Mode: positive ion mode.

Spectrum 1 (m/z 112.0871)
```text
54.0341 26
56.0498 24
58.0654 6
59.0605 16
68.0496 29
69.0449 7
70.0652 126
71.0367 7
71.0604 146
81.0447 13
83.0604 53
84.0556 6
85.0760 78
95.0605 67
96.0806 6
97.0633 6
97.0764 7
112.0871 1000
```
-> Ion formula C5H10N3+; adduct and structure open. Retention 9.8 min.
Fragment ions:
54.0341 = C3H4N+ (C2H6N2 lost)
56.0498 = C3H6N+ (C2H4N2 lost)
59.0605 = C2H7N2+ (C3H3N lost)
68.0496 = C4H6N+ (CH4N2 lost)
69.0449 = C3H5N2+ (C2H5N lost)
70.0652 = C4H8N+ (CH2N2 lost)
71.0604 = C3H7N2+ (C2H3N lost)
81.0447 = C4H5N2+ (CH5N lost)
83.0604 = C4H7N2+ (CH3N lost)
85.0760 = C4H9N2+ (HCN lost)
95.0605 = C5H7N2+ (NH3 lost)
112.0871 = C5H10N3+ precursor

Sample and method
Sample origin: Mus musculus
Instrument: Q Exactive
Project: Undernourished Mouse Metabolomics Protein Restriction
